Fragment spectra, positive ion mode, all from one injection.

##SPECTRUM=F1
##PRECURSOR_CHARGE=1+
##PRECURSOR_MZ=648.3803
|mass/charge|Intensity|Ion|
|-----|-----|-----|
|87.0456|154|C4H7O2+|
|89.0611|394|C4H9O2+|
|99.0450|162|C5H7O2+|
|111.0444|207|C6H7O2+|
|125.0600|125|C7H9O2+|
|131.0706|108|C6H11O3+|
|133.0858|1000||
|155.0705|492|C8H11O3+|
|173.0807|119|C8H13O4+|
|175.0964|122|C8H15O4+|
|177.1121|403|C8H17O4+|
|195.1227|83|C8H19O5+|
|199.0971|176|C10H15O4+|
|239.1490|80|C10H23O6+|
|243.1213|116|C12H19O5+|
|261.1337|110|C12H21O6+|
|287.1494|124|C14H23O6+|
|305.1599|175|C14H25O7+|
|349.1863|128|C16H29O8+|
|631.3543|756|C28H55O15+ loss of NH3|
|632.3566|260||
|648.3810|229|C28H58NO15+ (precursor)|
-> The ion is C28H58NO15+. Confidence 0.96. It comes off at 231 s.

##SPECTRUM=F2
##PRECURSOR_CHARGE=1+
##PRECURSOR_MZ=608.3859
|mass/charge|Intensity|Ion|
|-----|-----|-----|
|87.0444|31|C4H7O2+|
|89.0606|475|C4H9O2+|
|117.0895|14||
|129.1005|19||
|131.0718|29||
|133.0861|1000||
|134.0886|58||
|146.0616|16||
|175.0973|43||
|177.1120|395|C8H17O4+|
|178.1168|40||
|219.1281|15||
|221.1394|74|C10H21O5+|
|222.1413|15||
|265.1656|32|C12H25O6+|
|309.1901|35|C14H29O7+|
|353.2147|24||
|397.2354|15||
|548.3449|18||
|591.3584|189||
|592.3630|79||
|608.3899|87|C26H58NO14+ (precursor)|
-> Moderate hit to HO-PEG13-OH, OCCOCCOCCOCCOCCOCCOCCOCCOCCOCCOCCOCCOCCO; C26H54O14 as [M+NH4]+. The formula is firmer than the structure. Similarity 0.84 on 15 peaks. It comes off at 235 s.

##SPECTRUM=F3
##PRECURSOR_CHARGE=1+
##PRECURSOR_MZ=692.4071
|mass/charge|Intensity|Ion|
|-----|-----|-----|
|87.0453|134|C4H7O2+|
|89.0610|397|C4H9O2+|
|99.0450|139|C5H7O2+|
|111.0448|136|C6H7O2+|
|125.0598|91|C7H9O2+|
|131.0702|93|C6H11O3+|
|133.0864|1000||
|155.0711|334|C8H11O3+|
|173.0812|115|C8H13O4+|
|175.0965|94|C8H15O4+|
|177.1121|382|C8H17O4+|
|199.0977|102|C10H15O4+|
|221.1386|73|C10H21O5+|
|243.1222|78|C12H19O5+|
|261.1343|87|C12H21O6+|
|287.1492|97|C14H23O6+|
|305.1607|102|C14H25O7+|
|331.1761|80|C16H27O7+|
|349.1851|85||
|675.3803|642|C30H59O16+ loss of NH3|
|676.3834|233||
|692.4086|250|C30H62NO16+ (precursor)|
-> The ion is C30H62NO16+. Confidence 0.95. It comes off at 236 s.

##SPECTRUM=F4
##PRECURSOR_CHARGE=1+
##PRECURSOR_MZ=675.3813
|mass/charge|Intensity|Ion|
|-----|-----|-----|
|87.0449|141|C4H7O2+|
|89.0606|590|C4H9O2+|
|99.0459|126|C5H7O2+|
|111.0453|205|C6H7O2+|
|125.0600|88|C7H9O2+|
|129.0555|90|C6H9O3+|
|131.0732|87||
|133.0858|1000||
|134.0884|123||
|155.0707|320|C8H11O3+|
|173.0860|80||
|177.1130|347|C8H17O4+|
|199.0991|74|C10H15O4+|
|217.1086|97|C10H17O5+|
|243.1177|108|C19H15+|
|261.1324|78|C12H21O6+|
|287.1496|114|C14H23O6+|
|305.1600|121|C14H25O7+|
|331.1773|86|C16H27O7+|
|375.2014|78||
|673.3453|81||
|675.3779|168|C30H59O16+ (precursor)|
-> The ion is C30H59O16+. Another ion of the same compound would help confirm this. Confidence 0.90. It comes off at 237 s.

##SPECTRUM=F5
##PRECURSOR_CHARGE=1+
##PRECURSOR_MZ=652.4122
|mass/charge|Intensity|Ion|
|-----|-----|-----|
|87.0455|45|C4H7O2+|
|89.0608|564|C4H9O2+|
|120.0809|49||
|129.1010|49||
|131.0702|56|C6H11O3+|
|133.0862|1000||
|134.0911|73||
|159.0896|44||
|175.0970|55|C8H15O4+|
|177.1117|410|C8H17O4+|
|178.1183|52||
|197.1294|38||
|221.1359|75|C17H17+|
|265.1620|53||
|337.1066|86||
|635.3854|224|C28H59O15+ loss of NH3|
|636.3937|72||
|637.3929|31||
|652.4100|126|C28H62NO15+ (precursor)|
-> Formula C28H58O15, ion [M+NH4]+. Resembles HO-PEG14-OH (OCCOCCOCCOCCOCCOCCOCCOCCOCCOCCOCCOCCOCCOCCO) but not peak for peak; possibly an isomer. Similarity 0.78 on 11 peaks. It comes off at 240 s.

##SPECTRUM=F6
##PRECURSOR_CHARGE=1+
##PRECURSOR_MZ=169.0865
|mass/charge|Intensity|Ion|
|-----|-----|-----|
|65.0410|57||
|66.0489|63||
|77.0407|164|C6H5+ loss of C3H8O3|
|79.0567|254||
|81.0718|170|C6H9+ loss of C3H4O3|
|91.0555|650|C7H7+ loss of C2H6O3|
|94.0428|1000||
|95.0495|260|C6H7O+ loss of C3H6O2|
|105.0457|654||
|106.0441|50||
|107.0499|631|C7H7O+ loss of C2H6O2|
|109.0660|944|C7H9O+ loss of C2H4O2|
|110.0700|80||
|111.0447|217|C6H7O2+ loss of C3H6O|
|116.0145|79||
|119.0611|89||
|121.0398|76||
|122.0371|61||
|125.0193|167||
|137.0607|256|C8H9O2+ loss of CH4O|
|139.0394|356|C7H7O3+ loss of C2H6|
|154.0639|166||
-> Ion C9H13O3+, likely [M+H]+ of C9H12O3; structure open. Confidence 0.99. It comes off at 259 s.
Possible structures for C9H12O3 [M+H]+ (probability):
  0.09 2,6-Dimethoxy-4-methylphenol, COc1cc(C)cc(OC)c1O
  0.04 2,3-dimethoxy-5-methylphenol, COc1cc(C)cc(O)c1OC
  0.87 other

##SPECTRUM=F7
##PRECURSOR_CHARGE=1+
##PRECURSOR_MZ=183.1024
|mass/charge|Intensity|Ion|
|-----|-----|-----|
|77.0406|159|C6H5+|
|79.0558|213|C6H7+|
|91.0558|472|C7H7+ loss of C3H8O3|
|95.0503|1000|C6H7O+ loss of C4H8O2|
|103.0552|157|C8H7+ loss of C2H8O3|
|105.0457|573||
|107.0512|92||
|108.0582|734||
|119.0512|121|C8H7O+ loss of C2H8O2|
|121.0658|97|C8H9O+ loss of C2H6O2|
|123.0444|79|C7H7O2+ loss of C3H8O|
|123.0812|429|C8H11O+ loss of C2H4O2|
|125.0236|129|C6H5O3+ loss of C4H10|
|133.0749|89||
|136.0526|141||
|139.0399|206|C7H7O3+ loss of C3H8|
|140.0473|155||
|151.0764|314|C9H11O2+ loss of CH4O|
|153.0541|354|C8H9O3+ loss of C2H6|
|154.0631|216||
|167.0708|160|C9H11O3+ loss of CH4|
|168.0772|76||
-> Ion C10H15O3+, likely [M+H]+ of C10H14O3; structure open. Confidence 0.98. It comes off at 295 s.
Possible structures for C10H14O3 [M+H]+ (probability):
  0.44 4-Ethylsyringol, CCc1cc(OC)c(O)c(OC)c1
  0.04 3-ethyl-2,6-dimethoxyphenol, CCc1ccc(OC)c(O)c1OC
  0.03 5-ethyl-2,4-dimethoxyphenol, CCc1cc(O)c(OC)cc1OC
  0.03 4-ethyl-2,3-dimethoxyphenol, CCc1ccc(O)c(OC)c1OC
  0.46 other

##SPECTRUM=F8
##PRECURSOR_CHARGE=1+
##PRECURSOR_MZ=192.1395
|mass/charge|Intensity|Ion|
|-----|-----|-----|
|79.0560|70|C6H7+|
|91.0561|242|C7H7+|
|95.0505|84|C6H7O+ loss of C6H11N|
|103.0547|249|C8H7+ loss of C4H11NO|
|105.0465|189||
|105.0696|350|C8H9+ loss of C4H9NO|
|107.0501|1000|C7H7O+ loss of C5H11N|
|115.0558|399|C9H7+ loss of C3H11NO|
|119.0502|196|C8H7O+ loss of C4H11N|
|120.0571|70||
|123.0466|64||
|129.0187|64||
|135.0831|282||
|137.0605|80||
|138.0673|78||
|147.0457|121||
|148.0521|114||
|151.0748|63||
|163.0790|87||
|165.0555|81||
|167.0706|130||
|180.0803|91||
-> The ion is C12H18NO+. Confidence 0.93. It comes off at 315 s.

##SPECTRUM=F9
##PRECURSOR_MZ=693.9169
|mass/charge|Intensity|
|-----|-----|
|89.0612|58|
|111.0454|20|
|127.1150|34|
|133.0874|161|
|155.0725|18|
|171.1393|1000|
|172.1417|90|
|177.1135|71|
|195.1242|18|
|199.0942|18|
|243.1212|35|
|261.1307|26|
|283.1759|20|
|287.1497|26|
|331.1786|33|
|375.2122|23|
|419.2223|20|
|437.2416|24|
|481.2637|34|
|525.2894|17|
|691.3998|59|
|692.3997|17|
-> Unknown. It comes off at 356 s.

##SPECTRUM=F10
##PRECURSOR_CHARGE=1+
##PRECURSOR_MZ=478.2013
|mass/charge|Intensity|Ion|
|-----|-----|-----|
|175.0869|148|C10H11N2O+|
|201.1066|79||
|269.1323|118||
|271.1115|100||
|297.1268|1000||
|298.1268|196||
|304.1192|265|C16H18NO5+|
|337.2791|89||
|343.1298|143|C18H19N2O5+|
|344.1373|64||
|376.1727|81||
|377.1726|68||
|390.1862|329|C23H24N3O3+ loss of C3H4O3|
|418.1836|134||
|432.1939|117|C25H26N3O4+ loss of CH2O2|
|435.1723|91||
|450.2073|978|C25H28N3O5+ loss of CO|
|451.2115|256||
|460.1926|403|C26H26N3O5+ loss of H2O|
|461.1908|152||
|463.1833|170||
|478.2039|838|C26H28N3O6+ (precursor)|
-> The ion is C26H28N3O6+. Confidence 0.91. It comes off at 358 s.

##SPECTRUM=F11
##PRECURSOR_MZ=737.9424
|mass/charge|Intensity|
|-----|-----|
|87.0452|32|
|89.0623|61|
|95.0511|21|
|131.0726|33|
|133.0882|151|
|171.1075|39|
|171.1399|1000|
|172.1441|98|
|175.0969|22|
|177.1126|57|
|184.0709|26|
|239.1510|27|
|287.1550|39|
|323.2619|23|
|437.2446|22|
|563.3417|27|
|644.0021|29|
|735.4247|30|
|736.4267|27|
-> Unknown. It comes off at 362 s.

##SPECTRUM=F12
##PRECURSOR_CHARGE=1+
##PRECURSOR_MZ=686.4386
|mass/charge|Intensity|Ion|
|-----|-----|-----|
|89.0613|21||
|99.0456|11||
|111.0449|21||
|129.0578|11||
|133.0874|42||
|155.0715|20||
|171.1397|1000|C10H19O2+|
|172.1430|111||
|177.1150|15||
|215.1648|14||
|243.1191|10||
|669.4089|36||
|670.4127|11||
|686.4376|19|C32H64NO14+ (precursor)|
-> Ion C32H64NO14+, likely [M+NH4]+ of C32H60O14; structure open. Confidence 0.91. It comes off at 364 s.
Possible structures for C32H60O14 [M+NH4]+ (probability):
  0.12 CCCCCCCC(=O)OCCOCCOCCOCCOCCOCCOCCOCCOCCOC(=O)CCCCC(=O)O
  0.04 CCCCC(CC)C(=O)OCCOCCOCCOCCOCCOCCOCCOCCOCCOC(=O)CCCCC(=O)O
  0.84 other

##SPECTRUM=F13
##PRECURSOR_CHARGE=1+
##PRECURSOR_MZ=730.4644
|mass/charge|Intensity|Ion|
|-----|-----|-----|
|89.0614|18||
|111.0439|11||
|133.0881|59||
|155.0728|24||
|171.1395|1000|C10H19O2+|
|172.1429|111||
|173.1448|13||
|177.1143|21||
|199.0958|12||
|215.1647|14||
|243.1240|11||
|287.1512|11||
|305.1619|13||
|713.4353|48|C34H65O15+ loss of NH3|
|714.4360|19||
|730.4650|49|C34H68NO15+ (precursor)|
-> Ion C34H68NO15+, likely [M+NH4]+ of C34H64O15; structure open. Confidence 0.90. It comes off at 364 s.
Possible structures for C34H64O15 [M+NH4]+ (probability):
  0.46 CCCCCCCC(=O)OCCOCCOCCOCCOCCOCCOCCOCCOCCOCCOC(=O)CCCCC(=O)O
  0.08 CCCCC(CC)C(=O)OCCOCCOCCOCCOCCOCCOCCOCCOCCOCCOC(=O)CCCCC(=O)O
  0.46 other

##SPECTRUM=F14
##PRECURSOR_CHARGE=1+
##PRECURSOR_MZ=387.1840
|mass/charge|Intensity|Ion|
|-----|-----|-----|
|107.0505|142|C7H7O+|
|121.0671|81|C8H9O+|
|124.0526|55||
|143.0866|94|C11H11+|
|145.1035|314|C11H13+|
|149.0609|53|C9H9O2+|
|155.0888|96||
|158.0737|260||
|166.0648|135||
|167.0718|813|C9H11O3+|
|168.0765|89||
|171.0826|50|C12H11O+|
|173.0977|894|C12H13O+|
|174.1027|115||
|181.0878|1000|C10H13O3+|
|182.0911|82||
|183.0913|68||
|195.1036|139|C11H15O3+|
|201.0926|768|C13H13O2+|
|202.0966|79||
|218.0970|55||
|233.1192|296|C14H17O3+|
-> Putatively Fragransin B2 (C22H28O7, [M+H-H2O]+): COc1cc(C2OC(c3cc(OC)c(O)c(OC)c3)C(C)C2C)cc(OC)c1O A positional isomer or stereoisomer could give the same spectrum. (Lignans, neolignans and related compounds / Furanoid lignans). It comes off at 365 s.

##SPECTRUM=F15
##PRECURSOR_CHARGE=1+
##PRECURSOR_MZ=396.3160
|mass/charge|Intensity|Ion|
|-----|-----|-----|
|81.0719|43|C6H9+|
|83.0879|32||
|85.0303|833|C4H5O2+|
|86.0332|58||
|93.0726|21||
|95.0893|56||
|97.1026|21||
|103.0387|23||
|105.0717|31||
|109.1037|42||
|133.1020|42||
|135.1181|29||
|144.1033|212|C7H14NO2+|
|147.1149|31||
|151.1150|26||
|161.1315|25||
|175.1481|22||
|191.1797|22||
|217.2009|27||
|235.2100|30||
|337.2405|28||
|396.3168|1000|C23H42NO4+ (precursor)|
-> The ion is C23H42NO4+. Confidence 1.00. It comes off at 397 s.

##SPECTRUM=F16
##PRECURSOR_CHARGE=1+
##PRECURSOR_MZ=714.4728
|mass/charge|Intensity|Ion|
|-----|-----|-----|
|89.0616|27||
|111.0464|14||
|133.0881|57||
|155.0710|22||
|175.0983|11||
|177.1156|21||
|184.0761|21||
|199.0988|15||
|199.1719|1000|C12H23O2+|
|200.1752|128||
|201.1770|13||
|227.2036|35||
|243.1265|10||
|243.1950|11||
|331.1772|10||
|697.4459|33||
|698.4483|11||
|714.4696|23|C34H68NO14+ (precursor)|
-> Ion C34H68NO14+, likely [M+NH4]+ of C34H64O14; structure open. Confidence 0.93. It comes off at 404 s.

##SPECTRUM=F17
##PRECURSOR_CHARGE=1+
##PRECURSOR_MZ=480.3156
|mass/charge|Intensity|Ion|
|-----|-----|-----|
|86.0980|82|C5H12N+|
|95.0883|15||
|98.9865|30||
|104.1091|1000|C5H14NO+|
|105.1115|37||
|121.0996|14||
|125.0018|256|C2H6O4P+|
|155.0109|27||
|166.0630|23||
|173.0226|16||
|184.0758|1000||
|185.0807|37||
|198.0537|19||
|216.0654|21||
|265.2555|19||
|308.2980|91|C20H38NO+|
|309.3008|42||
|339.2941|696|C21H39O3+|
|340.2974|163||
|341.2969|27||
|464.3549|27||
|473.2014|14||
-> The ion is C23H47NO7P+. Class: Glycerophospholipids. Confidence 1.00. It comes off at 430 s.

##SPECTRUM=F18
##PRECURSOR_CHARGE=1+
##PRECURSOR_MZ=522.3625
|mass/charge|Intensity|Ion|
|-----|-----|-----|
|86.0992|37||
|104.1089|213|C5H14NO+|
|105.1121|13||
|125.0014|63|C2H6O4P+|
|184.0757|1000||
|185.0794|56||
|258.1127|27||
|339.2946|42||
|504.3521|43|C26H51NO6P+ loss of H2O|
|505.3545|15||
|522.3626|207|C26H53NO7P+ (precursor)|
-> The ion is C26H53NO7P+. Class: Glycerophospholipids. Confidence 1.00. It comes off at 433 s.

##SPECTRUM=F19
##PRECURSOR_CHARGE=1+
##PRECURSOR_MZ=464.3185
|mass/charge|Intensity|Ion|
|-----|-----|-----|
|81.0719|22||
|95.0880|38||
|97.1017|15||
|98.9853|47|H4O4P+|
|109.1041|14||
|123.1193|16||
|138.1315|14||
|142.0296|29||
|155.0118|75||
|227.2047|22||
|292.3037|1000|C20H38N+|
|293.3076|208||
|294.3062|25||
|310.3132|264|C20H40NO+|
|311.3193|59||
|390.2807|79|C20H41NO4P+ loss of C3H6O2|
|391.2859|19||
|446.3044|49|C23H45NO5P+ loss of H2O|
|447.3181|27||
|461.2927|245||
|462.2951|89||
|464.3196|156|C23H47NO6P+ (precursor)|
-> Ion C23H47NO6P+, likely [M+H]+ of C23H46NO6P; structure open. Class: Glycerophospholipids. Confidence 0.97. It comes off at 439 s.
Possible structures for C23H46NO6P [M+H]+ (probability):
  0.14 CCCCCC=CCC=CCCCCCCCCNCCOP(=O)(O)OCC(O)CO (in silico)
  0.86 other

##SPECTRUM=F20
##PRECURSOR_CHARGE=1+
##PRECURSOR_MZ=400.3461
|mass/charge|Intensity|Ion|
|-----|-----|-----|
|60.0844|14||
|85.0304|843|C4H5O2+|
|85.1032|16||
|86.0336|43||
|95.0878|17||
|109.1012|18||
|144.1033|174|C7H14NO2+|
|145.1071|12||
|227.2010|11||
|239.2384|64|C16H31O+|
|240.2446|11||
|257.2500|17||
|341.2717|236|C20H37O4+ loss of C3H9N|
|342.2745|47||
|400.3461|1000|C23H46NO4+ (precursor)|
-> The ion is C23H46NO4+. Class: Fatty Acyls. Confidence 1.00. It comes off at 444 s.

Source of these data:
Source given for the study: food metagenome
Acquired on: maXis
Method: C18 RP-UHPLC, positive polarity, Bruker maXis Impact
Extract: ethanol
Project: GFOP - Food - Plate5 meat
